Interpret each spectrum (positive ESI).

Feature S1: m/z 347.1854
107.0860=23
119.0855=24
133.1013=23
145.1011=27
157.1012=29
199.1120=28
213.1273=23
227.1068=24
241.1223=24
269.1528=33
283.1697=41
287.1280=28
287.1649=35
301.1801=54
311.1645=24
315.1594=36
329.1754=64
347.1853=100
Ion formula C20H27O5+; adduct and structure open. Estimated probability 1.00. It comes off at 8.8 min.
Peaks:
107.0860 = C8H11+
119.0855 = C9H11+
133.1013 = C10H13+
145.1011 = C11H13+
157.1012 = C12H13+ (C8H14O5 lost)
199.1120 = C14H15O+ (C6H12O4 lost)
213.1273 = C15H17O+ (C5H10O4 lost)
227.1068 = C15H15O2+ (C5H12O3 lost)
241.1223 = C16H17O2+ (C4H10O3 lost)
283.1697 = C19H23O2+ (CH2O2 + H2O lost)
287.1280 = C17H19O4+ (C3H8O lost)
287.1649 = C18H23O3+ (C2H4O2 lost)
301.1801 = C19H25O3+ (CH2O2 lost)
311.1645 = C20H23O3+ (2 H2O lost)
315.1594 = C19H23O4+ (CH4O lost)
329.1754 = C20H25O4+ (H2O lost)
347.1853 = C20H27O5+ (precursor)

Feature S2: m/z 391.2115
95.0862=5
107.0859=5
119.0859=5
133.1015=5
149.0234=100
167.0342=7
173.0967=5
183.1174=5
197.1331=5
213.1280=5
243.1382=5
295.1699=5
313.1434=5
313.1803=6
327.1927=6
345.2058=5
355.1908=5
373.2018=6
Ion formula C22H31O6+; adduct and structure open. Estimated probability 1.00. It comes off at 8.8 min.
Peaks:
95.0862 = C7H11+
107.0859 = C8H11+
119.0859 = C9H11+
133.1015 = C10H13+
149.0234 = C8H5O3+
167.0342 = C8H7O4+
173.0967 = C12H13O+
183.1174 = C14H15+
197.1331 = C15H17+ (C7H14O6 lost)
213.1280 = C15H17O+ (C7H14O5 lost)
243.1382 = C16H19O2+ (C6H12O4 lost)
295.1699 = C20H23O2+ (C2H8O4 lost)
313.1434 = C19H21O4+ (C3H10O2 lost)
313.1803 = C20H25O3+ (C2H6O3 lost)
355.1908 = C22H27O4+ (2 H2O lost)
373.2018 = C22H29O5+ (H2O lost)

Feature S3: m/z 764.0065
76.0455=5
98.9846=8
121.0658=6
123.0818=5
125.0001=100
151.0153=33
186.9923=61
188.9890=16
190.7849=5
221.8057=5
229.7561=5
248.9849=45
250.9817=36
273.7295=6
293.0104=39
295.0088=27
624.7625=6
Unknown. It comes off at 8.7 min.

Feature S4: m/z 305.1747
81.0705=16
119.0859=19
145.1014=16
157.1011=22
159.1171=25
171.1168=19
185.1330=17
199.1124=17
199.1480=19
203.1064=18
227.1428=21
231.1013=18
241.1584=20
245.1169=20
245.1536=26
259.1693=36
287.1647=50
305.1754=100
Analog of parthenolide (C=C1C(=O)OC2C1CCC(C)=CCCC1(C)OC21); mass difference +56.0262, +C3H4O. Likely C18H24O4, observed as [M+H]+. Treat the relationship as a lead only. It comes off at 8.9 min.
Peaks:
81.0705 = C6H9+
119.0859 = C9H11+ (C9H14O4 lost)
145.1014 = C11H13+ (C7H12O4 lost)
157.1011 = C12H13+ (C6H12O4 lost)
159.1171 = C12H15+ (C6H10O4 lost)
171.1168 = C13H15+ (C5H10O4 lost)
185.1330 = C14H17+ (C4H8O4 lost)
199.1124 = C14H15O+ (C4H10O3 lost)
203.1064 = C13H15O2+ (C5H10O2 lost)
227.1428 = C16H19O+ (C2H6O3 lost)
231.1013 = C14H15O3+ (C4H10O lost)
245.1536 = C16H21O2+ (C2H4O2 lost)
259.1693 = C17H23O2+ (CH2O2 lost)
287.1647 = C18H23O3+ (H2O lost)
305.1754 = C18H25O4+ (precursor)

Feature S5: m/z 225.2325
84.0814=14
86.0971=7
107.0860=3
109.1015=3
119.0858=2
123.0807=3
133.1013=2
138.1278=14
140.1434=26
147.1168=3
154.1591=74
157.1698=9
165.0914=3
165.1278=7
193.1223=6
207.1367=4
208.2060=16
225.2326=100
Ion C14H29N2+, likely [M+H]+ of C14H28N2; structure open. Estimated probability 0.92. It comes off at 8.6 min.
Peaks:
84.0814 = C5H10N+ (C9H19N lost)
86.0971 = C5H12N+ (C9H17N lost)
138.1278 = C9H16N+ (C5H13N lost)
140.1434 = C9H18N+ (C5H11N lost)
154.1591 = C10H20N+ (C4H9N lost)
157.1698 = C9H21N2+ (C5H8 lost)
208.2060 = C14H26N+ (NH3 lost)
225.2326 = C14H29N2+ (precursor)

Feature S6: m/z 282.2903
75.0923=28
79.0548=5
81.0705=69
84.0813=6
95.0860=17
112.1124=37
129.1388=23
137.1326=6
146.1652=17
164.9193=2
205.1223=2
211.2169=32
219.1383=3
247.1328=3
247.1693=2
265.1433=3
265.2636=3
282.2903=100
Ion C17H36N3+, likely [M+H]+ of C17H35N3; structure open. Estimated probability 0.98. It comes off at 8.7 min.
Peaks:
75.0923 = C3H11N2+
79.0548 = C6H7+
81.0705 = C6H9+
84.0813 = C5H10N+ (C12H26N2 lost)
95.0860 = C7H11+ (C10H25N3 lost)
112.1124 = C7H14N+ (C10H22N2 lost)
129.1388 = C7H17N2+ (C10H19N lost)
137.1326 = C10H17+ (C7H19N3 lost)
146.1652 = C7H20N3+ (C10H16 lost)
211.2169 = C13H27N2+ (C4H9N lost)
282.2903 = C17H36N3+ (precursor)
Structure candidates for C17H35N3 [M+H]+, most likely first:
CC(C)=CCCC(C)=CCNCCCNCCCCN (in silico), p=0.08
CC(C)=CCCC(C)=CCNCCCCNCCCN (in silico), p=0.06
none of these, p=0.86

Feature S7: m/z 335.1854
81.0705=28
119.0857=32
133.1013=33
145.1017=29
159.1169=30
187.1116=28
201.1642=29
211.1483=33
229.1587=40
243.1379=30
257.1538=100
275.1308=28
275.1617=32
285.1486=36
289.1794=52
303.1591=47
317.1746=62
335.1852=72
Ion formula C19H27O5+; adduct and structure open. Estimated probability 1.00. It comes off at 8.8 min.
Peaks:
81.0705 = C6H9+
119.0857 = C9H11+
133.1013 = C10H13+
145.1017 = C11H13+ (C8H14O5 lost)
159.1169 = C12H15+ (C7H12O5 lost)
187.1116 = C13H15O+ (C6H12O4 lost)
201.1642 = C15H21+ (C4H6O5 lost)
211.1483 = C16H19+ (C3H8O5 lost)
229.1587 = C16H21O+ (C3H6O4 lost)
243.1379 = C16H19O2+ (C3H8O3 lost)
257.1538 = C17H21O2+ (C2H6O3 lost)
285.1486 = C18H21O3+ (CH6O2 lost)
303.1591 = C18H23O4+ (CH4O lost)
335.1852 = C19H27O5+ (precursor)

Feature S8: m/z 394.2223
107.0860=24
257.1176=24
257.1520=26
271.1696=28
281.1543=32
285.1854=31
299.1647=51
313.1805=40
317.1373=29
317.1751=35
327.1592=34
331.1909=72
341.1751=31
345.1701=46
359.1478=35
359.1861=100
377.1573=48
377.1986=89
Ion C21H32NO6+, likely [M+NH4]+ of C21H28O6; structure open. Estimated probability 0.97. It comes off at 8.5 min.
Peaks:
107.0860 = C8H11+
271.1696 = C18H23O2+ (C3H9NO4 lost)
281.1543 = C19H21O2+ (C2H11NO4 lost)
285.1854 = C19H25O2+ (C2H7NO4 lost)
299.1647 = C19H23O3+ (C2H9NO3 lost)
313.1805 = C20H25O3+ (CH7NO3 lost)
317.1751 = C19H25O4+ (C2H7NO2 lost)
327.1592 = C20H23O4+ (CH9NO2 lost)
331.1909 = C20H27O4+ (CH5NO2 lost)
341.1751 = C21H25O4+ (2 H2O + NH3 lost)
345.1701 = C20H25O5+ (CH7NO lost)
359.1861 = C21H27O5+ (H2O + NH3 lost)

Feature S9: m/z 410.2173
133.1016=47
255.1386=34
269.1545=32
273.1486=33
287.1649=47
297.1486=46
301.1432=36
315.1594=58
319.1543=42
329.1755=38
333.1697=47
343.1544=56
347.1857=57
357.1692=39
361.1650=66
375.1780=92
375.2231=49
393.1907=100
Ion C21H32NO7+, likely [M+NH4]+ of C21H28O7; structure open. Estimated probability 0.91. It comes off at 8.5 min.
Peaks:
133.1016 = C10H13+
269.1545 = C18H21O2+ (C3H11NO5 lost)
273.1486 = C17H21O3+ (C4H11NO4 lost)
287.1649 = C18H23O3+ (C3H9NO4 lost)
297.1486 = C19H21O3+ (C2H11NO4 lost)
315.1594 = C19H23O4+ (C2H9NO3 lost)
319.1543 = C18H23O5+ (C3H9NO2 lost)
329.1755 = C20H25O4+ (CH7NO3 lost)
333.1697 = C19H25O5+ (C2H7NO2 lost)
343.1544 = C20H23O5+ (CH9NO2 lost)
347.1857 = C20H27O5+ (CH5NO2 lost)
361.1650 = C20H25O6+ (CH7NO lost)
393.1907 = C21H29O7+ (NH3 lost)

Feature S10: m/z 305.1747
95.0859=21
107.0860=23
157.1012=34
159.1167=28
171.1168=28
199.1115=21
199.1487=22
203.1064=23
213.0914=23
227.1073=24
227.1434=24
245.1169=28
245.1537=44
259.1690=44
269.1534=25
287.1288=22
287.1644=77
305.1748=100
Ion formula C18H25O4+; adduct and structure open. Estimated probability 1.00. It comes off at 8.8 min.
Peaks:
95.0859 = C7H11+
107.0860 = C8H11+ (C10H14O4 lost)
157.1012 = C12H13+ (C6H12O4 lost)
159.1167 = C12H15+ (C6H10O4 lost)
171.1168 = C13H15+ (C5H10O4 lost)
199.1115 = C14H15O+ (C4H10O3 lost)
199.1487 = C15H19+ (C3H6O4 lost)
203.1064 = C13H15O2+ (C5H10O2 lost)
227.1073 = C15H15O2+ (C3H10O2 lost)
227.1434 = C16H19O+ (C2H6O3 lost)
245.1537 = C16H21O2+ (C2H4O2 lost)
287.1644 = C18H23O3+ (H2O lost)
305.1748 = C18H25O4+ (precursor)

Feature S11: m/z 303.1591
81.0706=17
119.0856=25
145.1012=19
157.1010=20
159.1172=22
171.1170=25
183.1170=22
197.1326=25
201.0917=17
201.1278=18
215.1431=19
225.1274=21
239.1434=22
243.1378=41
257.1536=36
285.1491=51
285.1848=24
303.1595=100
Ion formula C18H23O4+; adduct and structure open. Estimated probability 1.00. It comes off at 8.6 min.
Peaks:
81.0706 = C6H9+
119.0856 = C9H11+ (C9H12O4 lost)
145.1012 = C11H13+ (C7H10O4 lost)
157.1010 = C12H13+ (C6H10O4 lost)
159.1172 = C12H15+ (C6H8O4 lost)
171.1170 = C13H15+ (C5H8O4 lost)
183.1170 = C14H15+ (C4H8O4 lost)
197.1326 = C15H17+ (C3H6O4 lost)
201.0917 = C13H13O2+ (C5H10O2 lost)
201.1278 = C14H17O+ (C4H6O3 lost)
215.1431 = C15H19O+ (C3H4O3 lost)
225.1274 = C16H17O+ (C2H6O3 lost)
239.1434 = C17H19O+ (CH2O2 + H2O lost)
243.1378 = C16H19O2+ (C2H4O2 lost)
257.1536 = C17H21O2+ (CH2O2 lost)
285.1491 = C18H21O3+ (H2O lost)
303.1595 = C18H23O4+ (precursor)

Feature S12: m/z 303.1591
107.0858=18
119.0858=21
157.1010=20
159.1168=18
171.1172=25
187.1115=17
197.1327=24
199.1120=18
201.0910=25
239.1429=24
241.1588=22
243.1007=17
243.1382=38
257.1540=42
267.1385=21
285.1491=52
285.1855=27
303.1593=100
Ion formula C18H23O4+; adduct and structure open. Estimated probability 1.00. It comes off at 8.7 min.
Peaks:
107.0858 = C8H11+ (C10H12O4 lost)
119.0858 = C9H11+ (C9H12O4 lost)
157.1010 = C12H13+ (C6H10O4 lost)
159.1168 = C12H15+ (C6H8O4 lost)
171.1172 = C13H15+ (C5H8O4 lost)
187.1115 = C13H15O+ (C5H8O3 lost)
197.1327 = C15H17+ (C3H6O4 lost)
199.1120 = C14H15O+ (C4H8O3 lost)
201.0910 = C13H13O2+ (C5H10O2 lost)
239.1429 = C17H19O+ (CH2O2 + H2O lost)
241.1588 = C17H21O+ (CH2O3 lost)
243.1382 = C16H19O2+ (C2H4O2 lost)
257.1540 = C17H21O2+ (CH2O2 lost)
267.1385 = C18H19O2+ (2 H2O lost)
285.1491 = C18H21O3+ (H2O lost)
303.1593 = C18H23O4+ (precursor)

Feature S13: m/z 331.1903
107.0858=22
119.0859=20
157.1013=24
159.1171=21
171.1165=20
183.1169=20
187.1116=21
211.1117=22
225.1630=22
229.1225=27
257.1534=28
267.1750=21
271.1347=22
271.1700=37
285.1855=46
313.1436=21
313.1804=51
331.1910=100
Ion formula C20H27O4+; adduct and structure open. Estimated probability 1.00. It comes off at 8.9 min.
Peaks:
107.0858 = C8H11+
119.0859 = C9H11+
157.1013 = C12H13+ (C8H14O4 lost)
159.1171 = C12H15+ (C8H12O4 lost)
171.1165 = C13H15+ (C7H12O4 lost)
183.1169 = C14H15+ (C6H12O4 lost)
187.1116 = C13H15O+ (C7H12O3 lost)
211.1117 = C15H15O+ (C5H12O3 lost)
229.1225 = C15H17O2+ (C5H10O2 lost)
257.1534 = C17H21O2+ (C3H6O2 lost)
267.1750 = C19H23O+ (CH2O2 + H2O lost)
271.1347 = C17H19O3+ (C3H8O lost)
271.1700 = C18H23O2+ (C2H4O2 lost)
285.1855 = C19H25O2+ (CH2O2 lost)
313.1804 = C20H25O3+ (H2O lost)
331.1910 = C20H27O4+ (precursor)

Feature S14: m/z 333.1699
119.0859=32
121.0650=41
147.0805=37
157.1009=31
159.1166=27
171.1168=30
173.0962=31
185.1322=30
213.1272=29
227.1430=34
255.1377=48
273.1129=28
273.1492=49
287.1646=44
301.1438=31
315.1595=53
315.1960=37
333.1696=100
Ion formula C19H25O5+; adduct and structure open. Estimated probability 1.00. It comes off at 8.6 min.
Peaks:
119.0859 = C9H11+
121.0650 = C8H9O+
147.0805 = C10H11O+ (C9H14O4 lost)
157.1009 = C12H13+ (C7H12O5 lost)
159.1166 = C12H15+ (C7H10O5 lost)
171.1168 = C13H15+ (C6H10O5 lost)
173.0962 = C12H13O+ (C7H12O4 lost)
185.1322 = C14H17+ (C5H8O5 lost)
213.1272 = C15H17O+ (C4H8O4 lost)
227.1430 = C16H19O+ (C3H6O4 lost)
273.1129 = C16H17O4+ (C3H8O lost)
273.1492 = C17H21O3+ (C2H4O2 lost)
287.1646 = C18H23O3+ (CH2O2 lost)
301.1438 = C18H21O4+ (CH4O lost)
315.1595 = C19H23O4+ (H2O lost)
333.1696 = C19H25O5+ (precursor)

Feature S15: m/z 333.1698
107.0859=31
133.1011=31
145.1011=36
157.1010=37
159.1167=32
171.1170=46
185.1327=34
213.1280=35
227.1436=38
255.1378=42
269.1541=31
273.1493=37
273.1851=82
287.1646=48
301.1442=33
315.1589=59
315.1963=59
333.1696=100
Ion formula C19H25O5+; adduct and structure open. Estimated probability 1.00. It comes off at 8.7 min.
Peaks:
107.0859 = C8H11+
133.1011 = C10H13+
145.1011 = C11H13+ (C8H12O5 lost)
157.1010 = C12H13+ (C7H12O5 lost)
159.1167 = C12H15+ (C7H10O5 lost)
171.1170 = C13H15+ (C6H10O5 lost)
185.1327 = C14H17+ (C5H8O5 lost)
213.1280 = C15H17O+ (C4H8O4 lost)
227.1436 = C16H19O+ (C3H6O4 lost)
255.1378 = C17H19O2+ (C2H6O3 lost)
269.1541 = C18H21O2+ (CH2O2 + H2O lost)
273.1493 = C17H21O3+ (C2H4O2 lost)
287.1646 = C18H23O3+ (CH2O2 lost)
301.1442 = C18H21O4+ (CH4O lost)
333.1696 = C19H25O5+ (precursor)

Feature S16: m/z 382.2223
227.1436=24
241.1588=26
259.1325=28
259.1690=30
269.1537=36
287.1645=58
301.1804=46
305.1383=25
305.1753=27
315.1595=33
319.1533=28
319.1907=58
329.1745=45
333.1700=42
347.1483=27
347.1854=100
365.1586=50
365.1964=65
Ion C20H32NO6+, likely [M+NH4]+ of C20H28O6; structure open. Estimated probability 0.98. It comes off at 8.7 min.
Peaks:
241.1588 = C17H21O+ (C3H11NO5 lost)
269.1537 = C18H21O2+ (C2H11NO4 lost)
287.1645 = C18H23O3+ (C2H9NO3 lost)
301.1804 = C19H25O3+ (CH7NO3 lost)
305.1383 = C17H21O5+ (C3H11NO lost)
305.1753 = C18H25O4+ (C2H7NO2 lost)
315.1595 = C19H23O4+ (CH9NO2 lost)
319.1907 = C19H27O4+ (CH5NO2 lost)
333.1700 = C19H25O5+ (CH7NO lost)
347.1854 = C20H27O5+ (H2O + NH3 lost)
365.1964 = C20H29O6+ (NH3 lost)

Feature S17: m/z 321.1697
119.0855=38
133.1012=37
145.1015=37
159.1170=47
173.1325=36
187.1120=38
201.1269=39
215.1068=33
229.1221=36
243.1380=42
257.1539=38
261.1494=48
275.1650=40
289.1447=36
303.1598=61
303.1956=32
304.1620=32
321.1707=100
Ion C18H25O5+, likely [M+H]+ of C18H24O5; structure open. Estimated probability 0.88. It comes off at 8.7 min.
Peaks:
119.0855 = C9H11+
133.1012 = C10H13+ (C8H12O5 lost)
145.1015 = C11H13+ (C7H12O5 lost)
159.1170 = C12H15+ (C6H10O5 lost)
173.1325 = C13H17+ (C5H8O5 lost)
187.1120 = C13H15O+ (C5H10O4 lost)
215.1068 = C14H15O2+ (C4H10O3 lost)
229.1221 = C15H17O2+ (C3H8O3 lost)
243.1380 = C16H19O2+ (C2H6O3 lost)
257.1539 = C17H21O2+ (CH2O2 + H2O lost)
261.1494 = C16H21O3+ (C2H4O2 lost)
275.1650 = C17H23O3+ (CH2O2 lost)
289.1447 = C17H21O4+ (CH4O lost)
303.1598 = C18H23O4+ (H2O lost)
321.1707 = C18H25O5+ (precursor)

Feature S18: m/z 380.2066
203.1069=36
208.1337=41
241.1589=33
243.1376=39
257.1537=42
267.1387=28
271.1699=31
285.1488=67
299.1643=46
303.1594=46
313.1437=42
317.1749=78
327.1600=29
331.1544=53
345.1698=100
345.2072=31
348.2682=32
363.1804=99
Ion formula C20H30NO6+; adduct and structure open. Estimated probability 1.00. It comes off at 8.5 min.
Peaks:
203.1069 = C13H15O2+ (C7H15NO4 lost)
208.1337 = C12H18NO2+ (C8H12O4 lost)
241.1589 = C17H21O+ (C3H9NO5 lost)
257.1537 = C17H21O2+ (C3H9NO4 lost)
267.1387 = C18H19O2+ (C2H11NO4 lost)
271.1699 = C18H23O2+ (C2H7NO4 lost)
285.1488 = C18H21O3+ (C2H9NO3 lost)
299.1643 = C19H23O3+ (CH7NO3 lost)
303.1594 = C18H23O4+ (C2H7NO2 lost)
313.1437 = C19H21O4+ (CH9NO2 lost)
317.1749 = C19H25O4+ (CH5NO2 lost)
327.1600 = C20H23O4+ (2 H2O + NH3 lost)
331.1544 = C19H23O5+ (CH7NO lost)
345.1698 = C20H25O5+ (H2O + NH3 lost)
363.1804 = C20H27O6+ (NH3 lost)

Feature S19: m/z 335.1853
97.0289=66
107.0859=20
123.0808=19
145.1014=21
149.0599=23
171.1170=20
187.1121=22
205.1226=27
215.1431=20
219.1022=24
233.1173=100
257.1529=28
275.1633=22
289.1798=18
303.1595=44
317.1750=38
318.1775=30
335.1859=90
Ion formula C19H27O5+; adduct and structure open. Estimated probability 1.00. It comes off at 8.7 min.
Peaks:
97.0289 = C5H5O2+
107.0859 = C8H11+
123.0808 = C8H11O+
145.1014 = C11H13+ (C8H14O5 lost)
149.0599 = C9H9O2+ (C10H18O3 lost)
171.1170 = C13H15+ (C6H12O5 lost)
187.1121 = C13H15O+ (C6H12O4 lost)
205.1226 = C13H17O2+ (C6H10O3 lost)
215.1431 = C15H19O+ (C4H8O4 lost)
219.1022 = C13H15O3+ (C6H12O2 lost)
233.1173 = C14H17O3+ (C5H10O2 lost)
289.1798 = C18H25O3+ (CH2O2 lost)
303.1595 = C18H23O4+ (CH4O lost)
317.1750 = C19H25O4+ (H2O lost)
335.1859 = C19H27O5+ (precursor)

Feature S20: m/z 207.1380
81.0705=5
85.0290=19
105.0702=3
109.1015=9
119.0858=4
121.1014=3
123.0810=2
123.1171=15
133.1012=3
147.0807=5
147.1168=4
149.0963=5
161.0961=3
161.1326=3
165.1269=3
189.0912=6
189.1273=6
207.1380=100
Ion formula C13H19O2+; adduct and structure open. Estimated probability 0.99. It comes off at 8.4 min.
Peaks:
81.0705 = C6H9+ (C7H10O2 lost)
85.0290 = C4H5O2+ (C9H14 lost)
105.0702 = C8H9+ (C5H10O2 lost)
109.1015 = C8H13+ (C5H6O2 lost)
119.0858 = C9H11+ (C4H8O2 lost)
121.1014 = C9H13+ (C4H6O2 lost)
123.0810 = C8H11O+ (C5H8O lost)
123.1171 = C9H15+ (C4H4O2 lost)
133.1012 = C10H13+ (C3H6O2 lost)
147.0807 = C10H11O+ (C3H8O lost)
147.1168 = C11H15+ (C2H4O2 lost)
149.0963 = C10H13O+ (C3H6O lost)
161.0961 = C11H13O+ (C2H6O lost)
161.1326 = C12H17+ (CH2O2 lost)
165.1269 = C11H17O+ (C2H2O lost)
189.1273 = C13H17O+ (H2O lost)
207.1380 = C13H19O2+ (precursor)

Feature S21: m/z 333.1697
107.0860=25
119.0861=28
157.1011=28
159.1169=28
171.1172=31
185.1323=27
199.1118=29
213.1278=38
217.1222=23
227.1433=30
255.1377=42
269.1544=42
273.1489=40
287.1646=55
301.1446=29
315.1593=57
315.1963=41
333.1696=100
Ion formula C19H25O5+; adduct and structure open. Estimated probability 1.00. It comes off at 8.5 min.
Peaks:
107.0860 = C8H11+
119.0861 = C9H11+
157.1011 = C12H13+ (C7H12O5 lost)
159.1169 = C12H15+ (C7H10O5 lost)
171.1172 = C13H15+ (C6H10O5 lost)
185.1323 = C14H17+ (C5H8O5 lost)
199.1118 = C14H15O+ (C5H10O4 lost)
213.1278 = C15H17O+ (C4H8O4 lost)
217.1222 = C14H17O2+ (C5H8O3 lost)
227.1433 = C16H19O+ (C3H6O4 lost)
269.1544 = C18H21O2+ (CH2O2 + H2O lost)
273.1489 = C17H21O3+ (C2H4O2 lost)
287.1646 = C18H23O3+ (CH2O2 lost)
301.1446 = C18H21O4+ (CH4O lost)
315.1593 = C19H23O4+ (H2O lost)
333.1696 = C19H25O5+ (precursor)

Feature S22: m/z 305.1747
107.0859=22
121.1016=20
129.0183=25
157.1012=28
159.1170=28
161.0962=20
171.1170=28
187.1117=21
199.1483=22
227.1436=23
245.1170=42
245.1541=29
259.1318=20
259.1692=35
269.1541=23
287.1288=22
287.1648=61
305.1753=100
Ion formula C18H25O4+; adduct and structure open. Estimated probability 1.00. It comes off at 8.5 min.
Peaks:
107.0859 = C8H11+ (C10H14O4 lost)
121.1016 = C9H13+ (C9H12O4 lost)
129.0183 = C5H5O4+ (C13H20 lost)
157.1012 = C12H13+ (C6H12O4 lost)
159.1170 = C12H15+ (C6H10O4 lost)
161.0962 = C11H13O+ (C7H12O3 lost)
171.1170 = C13H15+ (C5H10O4 lost)
187.1117 = C13H15O+ (C5H10O3 lost)
199.1483 = C15H19+ (C3H6O4 lost)
227.1436 = C16H19O+ (C2H6O3 lost)
245.1170 = C15H17O3+ (C3H8O lost)
245.1541 = C16H21O2+ (C2H4O2 lost)
259.1692 = C17H23O2+ (CH2O2 lost)
269.1541 = C18H21O2+ (2 H2O lost)
287.1648 = C18H23O3+ (H2O lost)
305.1753 = C18H25O4+ (precursor)

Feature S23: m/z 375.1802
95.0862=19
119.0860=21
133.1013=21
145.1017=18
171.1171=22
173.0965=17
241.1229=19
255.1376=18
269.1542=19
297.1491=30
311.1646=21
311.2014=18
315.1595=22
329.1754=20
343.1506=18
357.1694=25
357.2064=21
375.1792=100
Ion formula C21H27O6+; adduct and structure open. Estimated probability 1.00. It comes off at 8.5 min.
Peaks:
95.0862 = C7H11+
119.0860 = C9H11+
133.1013 = C10H13+
145.1017 = C11H13+
171.1171 = C13H15+
173.0965 = C12H13O+
241.1229 = C16H17O2+ (C5H10O4 lost)
269.1542 = C18H21O2+ (C3H6O4 lost)
297.1491 = C19H21O3+ (C2H6O3 lost)
311.1646 = C20H23O3+ (CH2O2 + H2O lost)
315.1595 = C19H23O4+ (C2H4O2 lost)
329.1754 = C20H25O4+ (CH2O2 lost)
375.1792 = C21H27O6+ (precursor)

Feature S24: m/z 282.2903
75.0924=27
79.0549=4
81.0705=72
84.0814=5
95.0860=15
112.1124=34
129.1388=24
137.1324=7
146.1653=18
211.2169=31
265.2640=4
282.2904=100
Ion C17H36N3+, likely [M+H]+ of C17H35N3; structure open. Estimated probability 0.99. It comes off at 8.9 min.
Peaks:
75.0924 = C3H11N2+
79.0549 = C6H7+
81.0705 = C6H9+
84.0814 = C5H10N+ (C12H26N2 lost)
95.0860 = C7H11+ (C10H25N3 lost)
112.1124 = C7H14N+ (C10H22N2 lost)
129.1388 = C7H17N2+ (C10H19N lost)
137.1324 = C10H17+ (C7H19N3 lost)
146.1653 = C7H20N3+ (C10H16 lost)
211.2169 = C13H27N2+ (C4H9N lost)
265.2640 = C17H33N2+ (NH3 lost)
282.2904 = C17H36N3+ (precursor)
Structure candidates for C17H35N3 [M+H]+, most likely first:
CC(C)=CCCC(C)=CCNCCCNCCCCN (in silico), p=0.08
CC(C)=CCCC(C)=CCNCCCCNCCCN (in silico), p=0.06
none of these, p=0.86

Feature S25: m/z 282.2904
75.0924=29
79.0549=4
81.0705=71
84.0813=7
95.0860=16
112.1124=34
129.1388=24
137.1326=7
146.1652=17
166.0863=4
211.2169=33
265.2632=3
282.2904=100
Ion C17H36N3+, likely [M+H]+ of C17H35N3; structure open. Estimated probability 0.99. It comes off at 8.8 min.
Peaks:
75.0924 = C3H11N2+
79.0549 = C6H7+
81.0705 = C6H9+
84.0813 = C5H10N+ (C12H26N2 lost)
95.0860 = C7H11+ (C10H25N3 lost)
112.1124 = C7H14N+ (C10H22N2 lost)
129.1388 = C7H17N2+ (C10H19N lost)
137.1326 = C10H17+ (C7H19N3 lost)
146.1652 = C7H20N3+ (C10H16 lost)
211.2169 = C13H27N2+ (C4H9N lost)
282.2904 = C17H36N3+ (precursor)
Structure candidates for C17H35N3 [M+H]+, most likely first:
CC(C)=CCCC(C)=CCNCCCNCCCCN (in silico), p=0.08
CC(C)=CCCC(C)=CCNCCCCNCCCN (in silico), p=0.06
none of these, p=0.86

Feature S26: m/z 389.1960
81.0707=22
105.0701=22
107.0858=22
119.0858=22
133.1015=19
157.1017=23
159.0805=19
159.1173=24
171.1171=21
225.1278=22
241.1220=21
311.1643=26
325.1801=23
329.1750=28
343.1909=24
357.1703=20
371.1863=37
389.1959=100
Ion formula C22H29O6+; adduct and structure open. Estimated probability 1.00. It comes off at 8.5 min.
Peaks:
81.0707 = C6H9+
105.0701 = C8H9+
107.0858 = C8H11+
119.0858 = C9H11+
133.1015 = C10H13+
157.1017 = C12H13+
159.0805 = C11H11O+
159.1173 = C12H15+
171.1171 = C13H15+
225.1278 = C16H17O+ (C6H12O5 lost)
311.1643 = C20H23O3+ (C2H6O3 lost)
325.1801 = C21H25O3+ (CH2O2 + H2O lost)
329.1750 = C20H25O4+ (C2H4O2 lost)
343.1909 = C21H27O4+ (CH2O2 lost)
357.1703 = C21H25O5+ (CH4O lost)
371.1863 = C22H27O5+ (H2O lost)
389.1959 = C22H29O6+ (precursor)

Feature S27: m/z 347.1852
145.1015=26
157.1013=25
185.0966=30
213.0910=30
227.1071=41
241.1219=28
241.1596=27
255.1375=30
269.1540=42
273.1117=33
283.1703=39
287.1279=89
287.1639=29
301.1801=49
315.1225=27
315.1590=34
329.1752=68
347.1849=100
Ion formula C20H27O5+; adduct and structure open. Estimated probability 1.00. It comes off at 8.7 min.
Peaks:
145.1015 = C11H13+
157.1013 = C12H13+ (C8H14O5 lost)
185.0966 = C13H13O+ (C7H14O4 lost)
213.0910 = C14H13O2+ (C6H14O3 lost)
227.1071 = C15H15O2+ (C5H12O3 lost)
241.1596 = C17H21O+ (C3H6O4 lost)
269.1540 = C18H21O2+ (C2H6O3 lost)
283.1703 = C19H23O2+ (CH2O2 + H2O lost)
287.1279 = C17H19O4+ (C3H8O lost)
301.1801 = C19H25O3+ (CH2O2 lost)
315.1590 = C19H23O4+ (CH4O lost)
329.1752 = C20H25O4+ (H2O lost)
347.1849 = C20H27O5+ (precursor)

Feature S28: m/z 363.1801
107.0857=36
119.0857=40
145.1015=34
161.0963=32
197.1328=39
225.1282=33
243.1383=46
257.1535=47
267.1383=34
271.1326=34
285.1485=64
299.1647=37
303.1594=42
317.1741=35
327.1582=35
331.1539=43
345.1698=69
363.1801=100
Ion C20H27O6+, likely [M+H]+ of C20H26O6; structure open. Estimated probability 0.86. It comes off at 8.7 min.
Peaks:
107.0857 = C8H11+
119.0857 = C9H11+
145.1015 = C11H13+
161.0963 = C11H13O+
197.1328 = C15H17+ (C5H10O6 lost)
225.1282 = C16H17O+ (C4H10O5 lost)
243.1383 = C16H19O2+ (C4H8O4 lost)
257.1535 = C17H21O2+ (C3H6O4 lost)
267.1383 = C18H19O2+ (C2H8O4 lost)
285.1485 = C18H21O3+ (C2H6O3 lost)
299.1647 = C19H23O3+ (CH2O2 + H2O lost)
303.1594 = C18H23O4+ (C2H4O2 lost)
331.1539 = C19H23O5+ (CH4O lost)
345.1698 = C20H25O5+ (H2O lost)
363.1801 = C20H27O6+ (precursor)

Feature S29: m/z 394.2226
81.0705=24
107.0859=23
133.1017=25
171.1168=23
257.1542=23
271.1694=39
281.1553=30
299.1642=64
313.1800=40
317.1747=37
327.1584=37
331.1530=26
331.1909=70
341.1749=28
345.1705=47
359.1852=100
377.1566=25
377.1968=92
Ion C21H32NO6+, likely [M+NH4]+ of C21H28O6; structure open. Estimated probability 0.96. It comes off at 8.8 min.
Peaks:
81.0705 = C6H9+
107.0859 = C8H11+
133.1017 = C10H13+
171.1168 = C13H15+
257.1542 = C17H21O2+ (C4H11NO4 lost)
271.1694 = C18H23O2+ (C3H9NO4 lost)
281.1553 = C19H21O2+ (C2H11NO4 lost)
299.1642 = C19H23O3+ (C2H9NO3 lost)
313.1800 = C20H25O3+ (CH7NO3 lost)
317.1747 = C19H25O4+ (C2H7NO2 lost)
331.1909 = C20H27O4+ (CH5NO2 lost)
341.1749 = C21H25O4+ (2 H2O + NH3 lost)
345.1705 = C20H25O5+ (CH7NO lost)
359.1852 = C21H27O5+ (H2O + NH3 lost)
377.1968 = C21H29O6+ (NH3 lost)

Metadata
Source given for the study: environmental samples
MS platform: Q Exactive
Preparation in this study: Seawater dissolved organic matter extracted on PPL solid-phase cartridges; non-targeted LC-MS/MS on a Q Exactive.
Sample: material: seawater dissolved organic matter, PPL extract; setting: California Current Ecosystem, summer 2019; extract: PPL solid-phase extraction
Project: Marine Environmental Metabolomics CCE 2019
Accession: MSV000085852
